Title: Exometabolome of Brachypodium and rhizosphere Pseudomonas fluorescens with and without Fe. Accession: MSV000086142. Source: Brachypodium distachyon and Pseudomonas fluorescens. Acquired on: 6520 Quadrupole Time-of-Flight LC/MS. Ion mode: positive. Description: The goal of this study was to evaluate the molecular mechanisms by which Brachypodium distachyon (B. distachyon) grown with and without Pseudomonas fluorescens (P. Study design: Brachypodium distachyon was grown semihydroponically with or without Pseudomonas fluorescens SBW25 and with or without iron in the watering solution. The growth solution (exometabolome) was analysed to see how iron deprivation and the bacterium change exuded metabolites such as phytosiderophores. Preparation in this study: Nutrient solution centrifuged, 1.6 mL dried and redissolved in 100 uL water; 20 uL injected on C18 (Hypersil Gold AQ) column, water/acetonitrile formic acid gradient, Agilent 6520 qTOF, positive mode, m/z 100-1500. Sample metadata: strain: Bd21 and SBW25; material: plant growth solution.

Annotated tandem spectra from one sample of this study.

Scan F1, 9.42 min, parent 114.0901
79.0528 999 C6H7+ loss of H2O + NH3
69.0682 767 C5H9+ loss of CH3NO
57.9335 466
58.0285 261 C2H4NO+ loss of C4H8
72.9353 244
56.9418 241
74.9374 240
60.9851 236
96.0799 234 C6H10N+ loss of H2O
114.0912 233 C6H12NO+ (precursor)
68.9326 155
79.1106 86
73.0313 76
79.0898 51
57.9775 27
Identity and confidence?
The ion is C6H12NO+.

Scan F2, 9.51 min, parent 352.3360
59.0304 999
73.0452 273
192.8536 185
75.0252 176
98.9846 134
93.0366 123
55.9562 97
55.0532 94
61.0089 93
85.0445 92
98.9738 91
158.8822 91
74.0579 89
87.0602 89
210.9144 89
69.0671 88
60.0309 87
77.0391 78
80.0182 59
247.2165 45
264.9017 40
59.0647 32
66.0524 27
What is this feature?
No annotation.

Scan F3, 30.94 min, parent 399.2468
57.0700 999 C4H9+ (*CCCC)
199.0712 766 C6H16O5P+
101.0948 642 C6H13O+ (*CCOCCCC)
143.0074 471
55.0536 317 C4H7+
83.0839 311 C6H11+
124.9975 188
135.1156 170 C10H15+
155.1031 165
167.0660 162
58.0735 161
137.1305 160 C10H17+
200.0733 160
175.0714 160
300.1638 158
98.9825 158 H4O4P+
114.0890 158
141.0916 157
203.1397 151
59.0478 96 C3H7O+
326.0004 45
344.1628 42
200.1820 40
101.1380 40
199.1133 39
199.1314 35
231.2766 29
199.1504 27
Which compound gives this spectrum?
C18H39O7P, seen as [M+H]+; assigned to Tri(butoxyethyl)phosphate, CCCCOCCOP(=O)(OCCOCCCC)OCCOCCCC. Class: Organic phosphoric acids and derivatives.
Possible structures for C18H39O7P [M+H]+ (probability): Tri(butoxyethyl)phosphate, CCCCOCCOP(=O)(OCCOCCCC)OCCOCCCC, p=0.90; other, p=0.10

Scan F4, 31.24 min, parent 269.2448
69.0691 999 C5H9+
55.0539 998 C4H7+
67.0527 981 C5H7+
81.0713 502
105.0673 502
85.0636 491 C5H9O+
91.0508 484
153.0674 416
96.0860 356
53.0359 340
111.8868 227
81.1085 48
81.0962 44
123.1478 41
57.0684 31
85.0858 30
105.0957 28
67.0882 27
105.1149 24
91.0803 22
Annotation?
The ion is C17H33O2+.
Possible structures for C17H32O2 [M+H]+ (probability): 17-hydroxyheptadec-10-en-2-one, CC(=O)CCCCCCCC=CCCCCCCO, p=0.05; 17-hydroxyheptadec-11-en-2-one, CC(=O)CCCCCCCCC=CCCCCCO, p=0.04; 12Z-Pentadecenyl acetate, CCC=CCCCCCCCCCCCOC(C)=O, p=0.03; other, p=0.88

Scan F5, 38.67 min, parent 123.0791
51.0217 999 C4H3+ loss of C4H8O
107.0488 414 C7H7O+ loss of CH4
89.0382 380 C7H5+ loss of CH6O
53.0370 375
69.0330 314 C4H5O+ loss of C4H6
77.0354 158
51.0424 42
107.0920 30
51.0524 27
87.9128 22
Identity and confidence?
Likely formula C8H10O ([M+H]+, ion C8H11O+).

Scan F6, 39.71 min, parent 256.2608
57.0698 999 C4H9+
55.0534 524 C4H7+
69.0694 519 C5H9+
95.0843 510 C7H11+
56.0254 509
59.0489 504 C3H7O+
85.0296 500
178.0754 423
206.8359 169
57.8884 150
120.0407 149
87.0385 149
91.0520 144
59.0683 115
226.1469 61
95.1129 61
233.1794 55
59.0811 52
85.0811 48
56.0569 36
95.1285 35
85.0908 27
95.8878 27
Identity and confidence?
The ion is C16H34NO+.

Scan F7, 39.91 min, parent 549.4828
57.0693 999 C4H9+
95.0857 648 C7H11+
71.0852 641 C5H11+
83.0850 421 C6H11+
67.0541 350 C5H7+
81.0685 336 C6H9+
109.0995 328 C8H13+
123.0788 300 C8H11O+
84.0869 276
123.1142 238
85.0641 232 C5H9O+
111.0794 225 C7H11O+
107.0830 203
121.0997 202 C9H13+
69.0695 184 C5H9+
79.0530 149 C6H7+
298.3443 142
293.1689 132
219.1292 126
93.0681 126 C7H9+
97.0618 125
85.0982 120
342.2037 119
163.1090 119
89.0589 118
293.1336 117
165.1615 117 C12H21+
122.1033 117
What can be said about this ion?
Tentative composition C35H65O4+.
